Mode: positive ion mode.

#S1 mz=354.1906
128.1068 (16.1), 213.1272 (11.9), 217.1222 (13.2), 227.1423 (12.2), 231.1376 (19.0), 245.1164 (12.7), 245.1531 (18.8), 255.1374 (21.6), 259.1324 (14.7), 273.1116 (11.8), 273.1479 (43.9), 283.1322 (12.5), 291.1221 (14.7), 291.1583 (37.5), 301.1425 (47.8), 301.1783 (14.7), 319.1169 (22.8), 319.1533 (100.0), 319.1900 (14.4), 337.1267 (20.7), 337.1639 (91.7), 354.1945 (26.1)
Composition C18H28NO6+; not identified further. Confidence 1.00. Elutes at 5.8 min.
Assigned peaks: 354.1945 C18H28NO6+ (precursor); 337.1639 C18H25O6+ (NH3 lost); 319.1533 C18H23O5+ (H2O + NH3 lost); 301.1425 C18H21O4+ (2 H2O + NH3 lost); 291.1583 C17H23O4+ (CH5NO2 lost); 291.1221 C16H19O5+ (C2H9NO lost); 283.1322 C18H19O3+ (H9NO3 lost); 273.1479 C17H21O3+ (CH7NO3 lost); 273.1116 C16H17O4+ (C2H11NO2 lost); 259.1324 C16H19O3+ (C2H9NO3 lost); 255.1374 C17H19O2+ (CH9NO4 lost); 245.1531 C16H21O2+; 245.1164 C15H17O3+; 231.1376 C15H19O2+; 227.1423 C16H19O+; 217.1222 C14H17O2+; 213.1272 C15H17O+

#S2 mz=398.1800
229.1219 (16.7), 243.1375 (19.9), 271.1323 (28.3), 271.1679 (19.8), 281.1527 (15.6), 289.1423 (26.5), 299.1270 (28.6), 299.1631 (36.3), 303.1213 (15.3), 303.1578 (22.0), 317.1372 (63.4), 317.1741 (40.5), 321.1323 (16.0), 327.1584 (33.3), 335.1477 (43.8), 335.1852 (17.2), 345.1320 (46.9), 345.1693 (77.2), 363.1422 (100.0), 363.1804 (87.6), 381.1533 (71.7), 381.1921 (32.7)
Likely formula C19H24O8 ([M+NH4]+, ion C19H28NO8+). Confidence 0.96. Elutes at 5.8 min.
Assigned peaks: 381.1533 C19H25O8+ (NH3 lost); 363.1422 C19H23O7+ (H2O + NH3 lost); 345.1320 C19H21O6+ (2 H2O + NH3 lost); 335.1477 C18H23O6+ (CH5NO2 lost); 321.1323 C17H21O6+ (C2H7NO2 lost); 317.1372 C18H21O5+ (CH7NO3 lost); 303.1578 C18H23O4+ (CH5NO4 lost); 303.1213 C17H19O5+ (C2H9NO3 lost); 299.1270 C18H19O4+ (CH9NO4 lost); 289.1423 C17H21O4+; 271.1679 C18H23O2+; 271.1323 C17H19O3+; 243.1375 C16H19O2+; 229.1219 C15H17O2+

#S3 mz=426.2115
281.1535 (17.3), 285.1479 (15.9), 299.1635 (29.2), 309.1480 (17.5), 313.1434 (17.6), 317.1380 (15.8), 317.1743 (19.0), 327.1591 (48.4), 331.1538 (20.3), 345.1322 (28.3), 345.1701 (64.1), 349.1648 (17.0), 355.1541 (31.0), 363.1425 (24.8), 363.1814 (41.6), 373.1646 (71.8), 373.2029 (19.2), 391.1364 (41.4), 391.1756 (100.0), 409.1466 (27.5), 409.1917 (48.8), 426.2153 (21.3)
Likely formula C21H28O8 ([M+NH4]+, ion C21H32NO8+). Confidence 0.95. Elutes at 5.8 min.
Assigned peaks: 426.2153 C21H32NO8+ (precursor); 391.1756 C21H27O7+ (H2O + NH3 lost); 373.1646 C21H25O6+ (2 H2O + NH3 lost); 363.1425 C19H23O7+ (C2H9NO lost); 355.1541 C21H23O5+ (H9NO3 lost); 349.1648 C19H25O6+ (C2H7NO2 lost); 345.1701 C20H25O5+ (CH7NO3 lost); 345.1322 C19H21O6+ (C2H11NO2 lost); 331.1538 C19H23O5+ (C2H9NO3 lost); 327.1591 C20H23O4+ (CH9NO4 lost); 317.1743 C19H25O4+; 317.1380 C18H21O5+; 313.1434 C19H21O4+; 309.1480 C20H21O3+; 299.1635 C19H23O3+; 285.1479 C18H21O3+; 281.1535 C19H21O2+

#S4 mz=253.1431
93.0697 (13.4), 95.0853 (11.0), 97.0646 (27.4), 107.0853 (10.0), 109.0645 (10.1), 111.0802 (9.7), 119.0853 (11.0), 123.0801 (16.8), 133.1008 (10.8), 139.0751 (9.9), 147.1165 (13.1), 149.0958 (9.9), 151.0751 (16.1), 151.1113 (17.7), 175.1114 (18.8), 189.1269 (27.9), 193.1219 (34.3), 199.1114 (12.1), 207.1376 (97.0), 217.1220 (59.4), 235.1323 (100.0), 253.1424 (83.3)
Likely formula C14H20O4 ([M+H]+, ion C14H21O4+). Confidence 0.98. Elutes at 5.8 min.
Assigned peaks: 253.1424 C14H21O4+ (precursor); 235.1323 C14H19O3+ (H2O lost); 217.1220 C14H17O2+ (2 H2O lost); 207.1376 C13H19O2+ (CH2O2 lost); 199.1114 C14H15O+ (3 H2O lost); 193.1219 C12H17O2+ (C2H4O2 lost); 189.1269 C13H17O+ (CH2O2 + H2O lost); 175.1114 C12H15O+ (C2H6O3 lost); 151.1113 C10H15O+; 151.0751 C9H11O2+; 149.0958 C10H13O+; 147.1165 C11H15+; 139.0751 C8H11O2+; 133.1008 C10H13+; 123.0801 C8H11O+; 119.0853 C9H11+; 111.0802 C7H11O+; 109.0645 C7H9O+; 107.0853 C8H11+; 97.0646 C6H9O+; 95.0853 C7H11+; 93.0697 C7H9+

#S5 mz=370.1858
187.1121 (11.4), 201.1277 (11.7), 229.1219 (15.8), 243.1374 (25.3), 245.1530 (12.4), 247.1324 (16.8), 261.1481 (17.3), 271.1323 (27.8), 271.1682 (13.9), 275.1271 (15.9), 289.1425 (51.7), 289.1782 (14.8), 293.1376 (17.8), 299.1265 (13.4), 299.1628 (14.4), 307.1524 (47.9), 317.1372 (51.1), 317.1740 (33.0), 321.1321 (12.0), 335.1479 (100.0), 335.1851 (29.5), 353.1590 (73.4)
Likely formula C18H24O7 ([M+NH4]+, ion C18H28NO7+). Confidence 0.98. Elutes at 5.8 min.
Assigned peaks: 353.1590 C18H25O7+ (NH3 lost); 335.1479 C18H23O6+ (H2O + NH3 lost); 321.1321 C17H21O6+ (CH7NO lost); 317.1372 C18H21O5+ (2 H2O + NH3 lost); 307.1524 C17H23O5+ (CH5NO2 lost); 299.1265 C18H19O4+ (H9NO3 lost); 293.1376 C16H21O5+ (C2H7NO2 lost); 289.1425 C17H21O4+ (CH7NO3 lost); 275.1271 C16H19O4+ (C2H9NO3 lost); 271.1323 C17H19O3+ (CH9NO4 lost); 261.1481 C16H21O3+; 247.1324 C15H19O3+; 245.1530 C16H21O2+; 243.1374 C16H19O2+; 229.1219 C15H17O2+; 201.1277 C14H17O+; 187.1121 C13H15O+

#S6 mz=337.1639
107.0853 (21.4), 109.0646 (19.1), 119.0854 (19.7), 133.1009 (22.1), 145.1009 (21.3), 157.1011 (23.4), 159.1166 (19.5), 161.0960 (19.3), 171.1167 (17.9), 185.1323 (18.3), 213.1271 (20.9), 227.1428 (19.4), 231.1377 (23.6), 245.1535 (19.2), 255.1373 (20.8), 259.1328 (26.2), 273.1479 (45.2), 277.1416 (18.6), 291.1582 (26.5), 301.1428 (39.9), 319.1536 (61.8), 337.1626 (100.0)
Composition C18H25O6+; not identified further. Confidence 1.00. Elutes at 5.8 min.
Assigned peaks: 337.1626 C18H25O6+ (precursor); 319.1536 C18H23O5+ (H2O lost); 301.1428 C18H21O4+ (2 H2O lost); 291.1582 C17H23O4+ (CH2O2 lost); 273.1479 C17H21O3+ (CH2O2 + H2O lost); 259.1328 C16H19O3+ (C2H6O3 lost); 255.1373 C17H19O2+ (CH6O4 lost); 245.1535 C16H21O2+ (C2H4O4 lost); 231.1377 C15H19O2+; 227.1428 C16H19O+; 213.1271 C15H17O+; 185.1323 C14H17+; 171.1167 C13H15+; 161.0960 C11H13O+; 159.1166 C12H15+; 157.1011 C12H13+; 133.1009 C10H13+; 119.0854 C9H11+; 109.0646 C7H9O+; 107.0853 C8H11+

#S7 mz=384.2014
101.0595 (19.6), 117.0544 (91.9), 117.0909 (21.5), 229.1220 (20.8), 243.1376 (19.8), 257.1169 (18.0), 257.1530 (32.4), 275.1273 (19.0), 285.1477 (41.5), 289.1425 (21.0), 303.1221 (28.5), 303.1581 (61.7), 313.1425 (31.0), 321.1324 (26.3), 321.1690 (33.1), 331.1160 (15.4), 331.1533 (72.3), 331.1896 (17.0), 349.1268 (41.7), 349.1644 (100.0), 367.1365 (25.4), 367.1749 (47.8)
Likely formula C19H26O7 ([M+NH4]+, ion C19H30NO7+). Confidence 0.97. Elutes at 5.8 min.
Assigned peaks: 367.1749 C19H27O7+ (NH3 lost); 349.1644 C19H25O6+ (H2O + NH3 lost); 331.1533 C19H23O5+ (2 H2O + NH3 lost); 321.1690 C18H25O5+ (CH5NO2 lost); 321.1324 C17H21O6+ (C2H9NO lost); 313.1425 C19H21O4+ (H9NO3 lost); 303.1581 C18H23O4+ (CH7NO3 lost); 303.1221 C17H19O5+ (C2H11NO2 lost); 289.1425 C17H21O4+ (C2H9NO3 lost); 285.1477 C18H21O3+ (CH9NO4 lost); 275.1273 C16H19O4+; 257.1530 C17H21O2+; 257.1169 C16H17O3+; 243.1376 C16H19O2+; 117.0909 C6H13O2+; 117.0544 C5H9O3+; 101.0595 C5H9O2+

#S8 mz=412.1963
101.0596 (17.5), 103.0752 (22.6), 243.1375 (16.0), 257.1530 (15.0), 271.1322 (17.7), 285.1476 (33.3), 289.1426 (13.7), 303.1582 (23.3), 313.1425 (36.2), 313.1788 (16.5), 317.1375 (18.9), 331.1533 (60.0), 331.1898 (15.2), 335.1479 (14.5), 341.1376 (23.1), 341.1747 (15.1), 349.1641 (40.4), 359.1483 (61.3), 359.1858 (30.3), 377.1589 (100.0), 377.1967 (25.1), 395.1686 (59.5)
Likely formula C20H26O8 ([M+NH4]+, ion C20H30NO8+). Confidence 0.97. Elutes at 5.9 min.
Assigned peaks: 395.1686 C20H27O8+ (NH3 lost); 377.1589 C20H25O7+ (H2O + NH3 lost); 359.1483 C20H23O6+ (2 H2O + NH3 lost); 349.1641 C19H25O6+ (CH5NO2 lost); 341.1376 C20H21O5+ (H9NO3 lost); 335.1479 C18H23O6+ (C2H7NO2 lost); 331.1533 C19H23O5+ (CH7NO3 lost); 317.1375 C18H21O5+ (C2H9NO3 lost); 313.1425 C19H21O4+ (CH9NO4 lost); 303.1582 C18H23O4+; 289.1426 C17H21O4+; 285.1476 C18H21O3+; 271.1322 C17H19O3+; 257.1530 C17H21O2+; 243.1375 C16H19O2+; 103.0752 C5H11O2+; 101.0596 C5H9O2+

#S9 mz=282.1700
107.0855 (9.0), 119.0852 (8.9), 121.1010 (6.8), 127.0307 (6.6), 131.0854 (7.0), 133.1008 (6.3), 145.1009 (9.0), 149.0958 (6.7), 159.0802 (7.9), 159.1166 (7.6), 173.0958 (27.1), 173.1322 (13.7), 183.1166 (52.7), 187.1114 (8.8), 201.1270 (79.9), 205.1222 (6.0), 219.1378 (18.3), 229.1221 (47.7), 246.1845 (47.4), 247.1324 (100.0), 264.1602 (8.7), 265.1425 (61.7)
Likely formula C15H20O4 ([M+NH4]+, ion C15H24NO4+). Confidence 0.96. Elutes at 5.9 min.
Assigned peaks: 265.1425 C15H21O4+ (NH3 lost); 247.1324 C15H19O3+ (H2O + NH3 lost); 229.1221 C15H17O2+ (2 H2O + NH3 lost); 219.1378 C14H19O2+ (CH5NO2 lost); 205.1222 C13H17O2+ (C2H7NO2 lost); 201.1270 C14H17O+ (CH7NO3 lost); 187.1114 C13H15O+ (C2H9NO3 lost); 183.1166 C14H15+ (CH9NO4 lost); 173.1322 C13H17+; 173.0958 C12H13O+; 159.1166 C12H15+; 149.0958 C10H13O+; 133.1008 C10H13+; 131.0854 C10H11+; 121.1010 C9H13+; 119.0852 C9H11+; 107.0855 C8H11+

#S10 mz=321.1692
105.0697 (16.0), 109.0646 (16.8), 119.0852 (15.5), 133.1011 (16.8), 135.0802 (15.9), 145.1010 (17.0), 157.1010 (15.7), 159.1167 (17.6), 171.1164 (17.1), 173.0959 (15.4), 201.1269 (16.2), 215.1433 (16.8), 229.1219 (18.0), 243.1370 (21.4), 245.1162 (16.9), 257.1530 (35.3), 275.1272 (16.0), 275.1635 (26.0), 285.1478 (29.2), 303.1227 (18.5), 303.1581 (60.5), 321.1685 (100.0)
Composition C18H25O5+; not identified further. Confidence 1.00. Elutes at 5.9 min.
Assigned peaks: 321.1685 C18H25O5+ (precursor); 303.1581 C18H23O4+ (H2O lost); 285.1478 C18H21O3+ (2 H2O lost); 275.1635 C17H23O3+ (CH2O2 lost); 275.1272 C16H19O4+ (C2H6O lost); 257.1530 C17H21O2+ (CH2O2 + H2O lost); 245.1162 C15H17O3+ (C3H8O2 lost); 243.1370 C16H19O2+ (C2H6O3 lost); 229.1219 C15H17O2+ (C3H8O3 lost); 215.1433 C15H19O+; 201.1269 C14H17O+; 173.0959 C12H13O+; 171.1164 C13H15+; 159.1167 C12H15+; 157.1010 C12H13+; 135.0802 C9H11O+; 133.1011 C10H13+; 119.0852 C9H11+; 109.0646 C7H9O+; 105.0697 C8H9+

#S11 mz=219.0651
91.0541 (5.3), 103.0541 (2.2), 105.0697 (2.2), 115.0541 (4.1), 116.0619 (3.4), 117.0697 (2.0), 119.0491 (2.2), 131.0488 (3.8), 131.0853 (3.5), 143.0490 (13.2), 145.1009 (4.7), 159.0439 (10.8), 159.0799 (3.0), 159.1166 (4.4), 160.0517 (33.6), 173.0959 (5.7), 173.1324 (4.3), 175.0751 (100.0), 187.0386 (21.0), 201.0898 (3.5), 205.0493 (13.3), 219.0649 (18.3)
Composition C12H11O4+; not identified further. Confidence 1.00. Elutes at 5.9 min.
Assigned peaks: 219.0649 C12H11O4+ (precursor); 205.0493 C11H9O4+ (CH2 lost); 187.0386 C11H7O3+ (CH4O lost); 175.0751 C11H11O2+ (CO2 lost); 160.0517 C10H8O2+•; 159.0439 C10H7O2+ (C2H4O2 lost); 143.0490 C10H7O+ (C2H4O3 lost); 115.0541 C9H7+; 91.0541 C7H7+

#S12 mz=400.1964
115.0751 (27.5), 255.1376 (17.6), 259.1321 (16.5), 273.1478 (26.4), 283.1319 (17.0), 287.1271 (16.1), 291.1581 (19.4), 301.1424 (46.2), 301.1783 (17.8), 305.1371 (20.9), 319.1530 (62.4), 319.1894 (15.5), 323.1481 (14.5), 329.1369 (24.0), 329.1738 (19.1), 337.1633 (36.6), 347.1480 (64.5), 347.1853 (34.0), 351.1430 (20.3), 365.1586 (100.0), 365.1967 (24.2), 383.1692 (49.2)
Likely formula C19H26O8 ([M+NH4]+, ion C19H30NO8+). Confidence 0.95. Elutes at 5.9 min.
Assigned peaks: 383.1692 C19H27O8+ (NH3 lost); 365.1586 C19H25O7+ (H2O + NH3 lost); 351.1430 C18H23O7+ (CH7NO lost); 347.1480 C19H23O6+ (2 H2O + NH3 lost); 337.1633 C18H25O6+ (CH5NO2 lost); 329.1369 C19H21O5+ (H9NO3 lost); 323.1481 C17H23O6+ (C2H7NO2 lost); 319.1530 C18H23O5+ (CH7NO3 lost); 305.1371 C17H21O5+ (C2H9NO3 lost); 301.1424 C18H21O4+ (CH9NO4 lost); 291.1581 C17H23O4+; 287.1271 C17H19O4+; 283.1319 C18H19O3+; 273.1478 C17H21O3+; 259.1321 C16H19O3+; 255.1376 C17H19O2+; 115.0751 C6H11O2+

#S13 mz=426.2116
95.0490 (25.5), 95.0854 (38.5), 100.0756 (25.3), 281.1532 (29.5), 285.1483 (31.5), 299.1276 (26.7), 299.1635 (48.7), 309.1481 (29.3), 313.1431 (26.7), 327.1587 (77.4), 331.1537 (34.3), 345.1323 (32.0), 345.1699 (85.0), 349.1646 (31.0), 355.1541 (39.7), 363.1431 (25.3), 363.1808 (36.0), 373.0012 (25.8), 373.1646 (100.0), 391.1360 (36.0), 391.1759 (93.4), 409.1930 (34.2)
Composition C21H32NO8+; not identified further. Confidence 1.00. Elutes at 5.9 min.
Assigned peaks: 391.1759 C21H27O7+ (H2O + NH3 lost); 373.1646 C21H25O6+ (2 H2O + NH3 lost); 363.1808 C20H27O6+ (CH5NO2 lost); 363.1431 C19H23O7+ (C2H9NO lost); 355.1541 C21H23O5+ (H9NO3 lost); 349.1646 C19H25O6+ (C2H7NO2 lost); 345.1699 C20H25O5+ (CH7NO3 lost); 345.1323 C19H21O6+ (C2H11NO2 lost); 331.1537 C19H23O5+ (C2H9NO3 lost); 327.1587 C20H23O4+ (CH9NO4 lost); 313.1431 C19H21O4+; 309.1481 C20H21O3+; 299.1635 C19H23O3+; 299.1276 C18H19O4+; 285.1483 C18H21O3+; 281.1532 C19H21O2+; 95.0854 C7H11+; 95.0490 C6H7O+

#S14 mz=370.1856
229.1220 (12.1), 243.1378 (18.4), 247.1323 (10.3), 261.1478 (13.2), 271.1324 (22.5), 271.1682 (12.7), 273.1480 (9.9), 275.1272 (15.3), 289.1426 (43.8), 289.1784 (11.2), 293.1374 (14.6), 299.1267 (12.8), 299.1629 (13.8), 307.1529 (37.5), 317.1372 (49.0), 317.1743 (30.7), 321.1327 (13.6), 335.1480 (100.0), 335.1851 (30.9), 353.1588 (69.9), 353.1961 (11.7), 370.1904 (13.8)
Likely formula C18H24O7 ([M+NH4]+, ion C18H28NO7+). Confidence 0.96. Elutes at 5.9 min.
Assigned peaks: 353.1588 C18H25O7+ (NH3 lost); 335.1480 C18H23O6+ (H2O + NH3 lost); 321.1327 C17H21O6+ (CH7NO lost); 317.1372 C18H21O5+ (2 H2O + NH3 lost); 307.1529 C17H23O5+ (CH5NO2 lost); 299.1267 C18H19O4+ (H9NO3 lost); 293.1374 C16H21O5+ (C2H7NO2 lost); 289.1426 C17H21O4+ (CH7NO3 lost); 275.1272 C16H19O4+ (C2H9NO3 lost); 273.1480 C17H21O3+ (CH7NO4 lost); 271.1324 C17H19O3+ (CH9NO4 lost); 261.1478 C16H21O3+; 247.1323 C15H19O3+; 243.1378 C16H19O2+; 229.1220 C15H17O2+

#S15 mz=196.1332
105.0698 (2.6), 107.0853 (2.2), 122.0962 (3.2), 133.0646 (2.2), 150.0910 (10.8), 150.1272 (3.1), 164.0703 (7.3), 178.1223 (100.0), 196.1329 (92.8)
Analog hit: Dimetofrine | CNCC(O)c1cc(OC)c(O)c(OC)c1 | [M+H]+ | delta -31.9898 | -O2. Ion C11H18NO2+, neutral C11H17NO2. The formula is firmer than the structure. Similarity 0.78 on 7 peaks. Elutes at 5.9 min.
Assigned peaks: 196.1329 C11H18NO2+ (precursor); 178.1223 C11H16NO+ (H2O lost); 150.0910 C9H12NO+ (C2H6O lost); 105.0698 C8H9+ (C3H9NO2 lost)

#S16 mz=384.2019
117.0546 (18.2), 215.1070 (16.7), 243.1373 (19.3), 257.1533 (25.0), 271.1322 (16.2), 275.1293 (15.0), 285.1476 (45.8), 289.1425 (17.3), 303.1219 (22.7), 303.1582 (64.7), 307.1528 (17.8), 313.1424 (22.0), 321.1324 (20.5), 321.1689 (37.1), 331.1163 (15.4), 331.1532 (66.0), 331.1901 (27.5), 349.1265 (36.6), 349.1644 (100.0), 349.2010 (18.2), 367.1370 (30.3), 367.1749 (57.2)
Likely formula C19H26O7 ([M+NH4]+, ion C19H30NO7+). Confidence 0.97. Elutes at 5.9 min.
Assigned peaks: 367.1749 C19H27O7+ (NH3 lost); 349.1644 C19H25O6+ (H2O + NH3 lost); 331.1532 C19H23O5+ (2 H2O + NH3 lost); 321.1689 C18H25O5+ (CH5NO2 lost); 321.1324 C17H21O6+ (C2H9NO lost); 313.1424 C19H21O4+ (H9NO3 lost); 307.1528 C17H23O5+ (C2H7NO2 lost); 303.1582 C18H23O4+ (CH7NO3 lost); 303.1219 C17H19O5+ (C2H11NO2 lost); 289.1425 C17H21O4+ (C2H9NO3 lost); 285.1476 C18H21O3+ (CH9NO4 lost); 271.1322 C17H19O3+; 257.1533 C17H21O2+; 243.1373 C16H19O2+; 117.0546 C5H9O3+

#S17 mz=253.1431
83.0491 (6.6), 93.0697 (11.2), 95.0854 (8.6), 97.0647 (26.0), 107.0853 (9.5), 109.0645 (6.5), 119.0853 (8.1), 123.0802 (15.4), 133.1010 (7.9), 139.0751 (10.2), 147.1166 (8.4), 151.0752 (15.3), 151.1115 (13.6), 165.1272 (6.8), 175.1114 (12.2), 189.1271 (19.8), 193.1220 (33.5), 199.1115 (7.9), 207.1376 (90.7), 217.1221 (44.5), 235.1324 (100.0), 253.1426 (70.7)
Likely formula C14H20O4 ([M+H]+, ion C14H21O4+). Confidence 0.98. Elutes at 5.9 min.
Assigned peaks: 253.1426 C14H21O4+ (precursor); 235.1324 C14H19O3+ (H2O lost); 217.1221 C14H17O2+ (2 H2O lost); 207.1376 C13H19O2+ (CH2O2 lost); 199.1115 C14H15O+ (3 H2O lost); 193.1220 C12H17O2+ (C2H4O2 lost); 189.1271 C13H17O+ (CH2O2 + H2O lost); 175.1114 C12H15O+ (C2H6O3 lost); 165.1272 C11H17O+ (C3H4O3 lost); 151.1115 C10H15O+; 151.0752 C9H11O2+; 147.1166 C11H15+; 139.0751 C8H11O2+; 133.1010 C10H13+; 123.0802 C8H11O+; 119.0853 C9H11+; 109.0645 C7H9O+; 107.0853 C8H11+; 97.0647 C6H9O+; 95.0854 C7H11+; 93.0697 C7H9+; 83.0491 C5H7O+

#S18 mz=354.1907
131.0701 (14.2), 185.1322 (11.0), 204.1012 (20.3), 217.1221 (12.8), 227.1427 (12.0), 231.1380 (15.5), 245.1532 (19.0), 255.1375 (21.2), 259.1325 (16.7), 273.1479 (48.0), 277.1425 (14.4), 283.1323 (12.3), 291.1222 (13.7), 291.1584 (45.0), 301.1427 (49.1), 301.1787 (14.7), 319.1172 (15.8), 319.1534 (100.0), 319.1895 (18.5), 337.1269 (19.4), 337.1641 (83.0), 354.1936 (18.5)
Composition C18H28NO6+; not identified further. Confidence 1.00. Elutes at 5.9 min.
Assigned peaks: 354.1936 C18H28NO6+ (precursor); 337.1641 C18H25O6+ (NH3 lost); 319.1534 C18H23O5+ (H2O + NH3 lost); 301.1427 C18H21O4+ (2 H2O + NH3 lost); 291.1584 C17H23O4+ (CH5NO2 lost); 291.1222 C16H19O5+ (C2H9NO lost); 283.1323 C18H19O3+ (H9NO3 lost); 277.1425 C16H21O4+ (C2H7NO2 lost); 273.1479 C17H21O3+ (CH7NO3 lost); 259.1325 C16H19O3+ (C2H9NO3 lost); 255.1375 C17H19O2+ (CH9NO4 lost); 245.1532 C16H21O2+; 231.1380 C15H19O2+; 227.1427 C16H19O+; 217.1221 C14H17O2+; 204.1012 C12H14NO2+; 185.1322 C14H17+; 131.0701 C6H11O3+

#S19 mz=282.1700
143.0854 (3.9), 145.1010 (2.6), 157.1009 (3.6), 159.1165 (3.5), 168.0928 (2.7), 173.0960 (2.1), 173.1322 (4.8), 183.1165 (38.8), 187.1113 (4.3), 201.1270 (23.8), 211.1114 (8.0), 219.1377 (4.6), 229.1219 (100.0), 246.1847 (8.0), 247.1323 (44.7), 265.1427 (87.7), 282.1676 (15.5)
Likely formula C15H20O4 ([M+NH4]+, ion C15H24NO4+). Class: Prenol lipids. Confidence 0.99. Elutes at 6.0 min.
Assigned peaks: 282.1676 C15H24NO4+ (precursor); 265.1427 C15H21O4+ (NH3 lost); 247.1323 C15H19O3+ (H2O + NH3 lost); 229.1219 C15H17O2+ (2 H2O + NH3 lost); 219.1377 C14H19O2+ (CH5NO2 lost); 211.1114 C15H15O+ (H9NO3 lost); 201.1270 C14H17O+ (CH7NO3 lost); 187.1113 C13H15O+ (C2H9NO3 lost); 183.1165 C14H15+ (CH9NO4 lost); 173.1322 C13H17+

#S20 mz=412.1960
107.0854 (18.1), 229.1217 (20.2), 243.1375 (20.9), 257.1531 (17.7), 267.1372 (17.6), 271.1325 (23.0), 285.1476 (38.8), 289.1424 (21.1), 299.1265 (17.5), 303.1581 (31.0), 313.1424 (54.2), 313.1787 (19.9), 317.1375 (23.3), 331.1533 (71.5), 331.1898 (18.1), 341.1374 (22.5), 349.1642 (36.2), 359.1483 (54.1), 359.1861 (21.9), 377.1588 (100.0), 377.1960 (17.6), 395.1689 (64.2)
Likely formula C20H26O8 ([M+NH4]+, ion C20H30NO8+). Confidence 0.96. Elutes at 6.0 min.
Assigned peaks: 395.1689 C20H27O8+ (NH3 lost); 377.1588 C20H25O7+ (H2O + NH3 lost); 359.1483 C20H23O6+ (2 H2O + NH3 lost); 349.1642 C19H25O6+ (CH5NO2 lost); 341.1374 C20H21O5+ (H9NO3 lost); 331.1533 C19H23O5+ (CH7NO3 lost); 317.1375 C18H21O5+ (C2H9NO3 lost); 313.1424 C19H21O4+ (CH9NO4 lost); 303.1581 C18H23O4+; 299.1265 C18H19O4+; 289.1424 C17H21O4+; 285.1476 C18H21O3+; 271.1325 C17H19O3+; 267.1372 C18H19O2+; 257.1531 C17H21O2+; 243.1375 C16H19O2+; 229.1217 C15H17O2+; 107.0854 C8H11+

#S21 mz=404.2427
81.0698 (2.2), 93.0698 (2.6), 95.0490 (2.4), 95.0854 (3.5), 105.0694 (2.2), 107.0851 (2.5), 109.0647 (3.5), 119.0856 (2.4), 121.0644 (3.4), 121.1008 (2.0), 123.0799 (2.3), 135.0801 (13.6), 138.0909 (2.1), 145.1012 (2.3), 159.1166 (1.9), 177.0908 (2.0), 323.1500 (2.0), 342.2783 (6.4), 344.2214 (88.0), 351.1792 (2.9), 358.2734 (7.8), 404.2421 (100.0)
Likely formula C23H33NO5 ([M+H]+, ion C23H34NO5+). Confidence 0.89. Elutes at 6.0 min.
Assigned peaks: 404.2421 C23H34NO5+ (precursor); 344.2214 C21H30NO3+ (C2H4O2 lost); 135.0801 C9H11O+; 109.0647 C7H9O+

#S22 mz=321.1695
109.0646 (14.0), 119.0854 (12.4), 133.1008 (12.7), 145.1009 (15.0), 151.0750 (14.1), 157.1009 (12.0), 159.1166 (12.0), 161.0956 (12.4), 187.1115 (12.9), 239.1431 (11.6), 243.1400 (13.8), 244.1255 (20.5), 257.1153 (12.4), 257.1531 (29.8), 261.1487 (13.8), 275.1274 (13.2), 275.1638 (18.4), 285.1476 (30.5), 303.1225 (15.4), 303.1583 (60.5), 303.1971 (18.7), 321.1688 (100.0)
Composition C18H25O5+; not identified further. Confidence 0.99. Elutes at 6.0 min.
Assigned peaks: 321.1688 C18H25O5+ (precursor); 303.1583 C18H23O4+ (H2O lost); 285.1476 C18H21O3+ (2 H2O lost); 275.1638 C17H23O3+ (CH2O2 lost); 275.1274 C16H19O4+ (C2H6O lost); 261.1487 C16H21O3+ (C2H4O2 lost); 257.1531 C17H21O2+ (CH2O2 + H2O lost); 239.1431 C17H19O+ (CH6O4 lost); 187.1115 C13H15O+; 161.0956 C11H13O+; 159.1166 C12H15+; 157.1009 C12H13+; 151.0750 C9H11O2+; 133.1008 C10H13+; 119.0854 C9H11+; 109.0646 C7H9O+

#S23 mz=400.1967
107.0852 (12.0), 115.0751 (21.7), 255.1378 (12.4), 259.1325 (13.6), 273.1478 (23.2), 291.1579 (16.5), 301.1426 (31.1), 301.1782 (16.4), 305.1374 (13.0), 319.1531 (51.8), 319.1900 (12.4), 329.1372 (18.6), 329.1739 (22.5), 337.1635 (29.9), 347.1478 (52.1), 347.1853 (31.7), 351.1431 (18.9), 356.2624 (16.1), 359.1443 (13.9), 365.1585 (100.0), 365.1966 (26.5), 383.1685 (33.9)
Likely formula C19H26O8 ([M+NH4]+, ion C19H30NO8+). Confidence 0.95. Elutes at 6.0 min.
Assigned peaks: 383.1685 C19H27O8+ (NH3 lost); 365.1585 C19H25O7+ (H2O + NH3 lost); 351.1431 C18H23O7+ (CH7NO lost); 347.1478 C19H23O6+ (2 H2O + NH3 lost); 337.1635 C18H25O6+ (CH5NO2 lost); 329.1372 C19H21O5+ (H9NO3 lost); 319.1531 C18H23O5+ (CH7NO3 lost); 305.1374 C17H21O5+ (C2H9NO3 lost); 301.1426 C18H21O4+ (CH9NO4 lost); 291.1579 C17H23O4+; 273.1478 C17H21O3+; 259.1325 C16H19O3+; 255.1378 C17H19O2+; 115.0751 C6H11O2+; 107.0852 C8H11+

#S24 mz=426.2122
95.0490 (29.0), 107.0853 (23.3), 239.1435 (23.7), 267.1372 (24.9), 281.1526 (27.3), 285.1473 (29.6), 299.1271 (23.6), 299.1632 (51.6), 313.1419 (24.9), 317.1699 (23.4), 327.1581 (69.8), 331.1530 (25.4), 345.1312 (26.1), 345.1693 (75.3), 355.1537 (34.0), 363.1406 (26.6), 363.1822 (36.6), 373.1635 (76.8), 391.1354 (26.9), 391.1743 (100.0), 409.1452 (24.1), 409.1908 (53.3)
Likely formula C21H28O8 ([M+NH4]+, ion C21H32NO8+). Confidence 0.93. Elutes at 6.0 min.
Assigned peaks: 391.1743 C21H27O7+ (H2O + NH3 lost); 373.1635 C21H25O6+ (2 H2O + NH3 lost); 355.1537 C21H23O5+ (H9NO3 lost); 345.1693 C20H25O5+ (CH7NO3 lost); 331.1530 C19H23O5+ (C2H9NO3 lost); 327.1581 C20H23O4+ (CH9NO4 lost); 313.1419 C19H21O4+; 299.1632 C19H23O3+; 299.1271 C18H19O4+; 285.1473 C18H21O3+; 281.1526 C19H21O2+; 267.1372 C18H19O2+; 107.0853 C8H11+; 95.0490 C6H7O+

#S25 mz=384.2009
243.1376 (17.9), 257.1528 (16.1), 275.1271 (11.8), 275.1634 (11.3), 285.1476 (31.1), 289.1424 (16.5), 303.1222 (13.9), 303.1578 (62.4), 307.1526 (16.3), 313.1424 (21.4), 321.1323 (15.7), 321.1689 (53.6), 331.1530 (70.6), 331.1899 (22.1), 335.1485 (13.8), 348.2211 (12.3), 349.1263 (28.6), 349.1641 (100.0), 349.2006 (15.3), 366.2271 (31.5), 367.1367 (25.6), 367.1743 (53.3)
Likely formula C19H26O7 ([M+NH4]+, ion C19H30NO7+). Confidence 0.96. Elutes at 6.0 min.
Assigned peaks: 367.1743 C19H27O7+ (NH3 lost); 349.1641 C19H25O6+ (H2O + NH3 lost); 335.1485 C18H23O6+ (CH7NO lost); 331.1530 C19H23O5+ (2 H2O + NH3 lost); 321.1689 C18H25O5+ (CH5NO2 lost); 321.1323 C17H21O6+ (C2H9NO lost); 313.1424 C19H21O4+ (H9NO3 lost); 307.1526 C17H23O5+ (C2H7NO2 lost); 303.1578 C18H23O4+ (CH7NO3 lost); 303.1222 C17H19O5+ (C2H11NO2 lost); 289.1424 C17H21O4+ (C2H9NO3 lost); 285.1476 C18H21O3+ (CH9NO4 lost); 275.1634 C17H23O3+; 275.1271 C16H19O4+; 257.1528 C17H21O2+; 243.1376 C16H19O2+
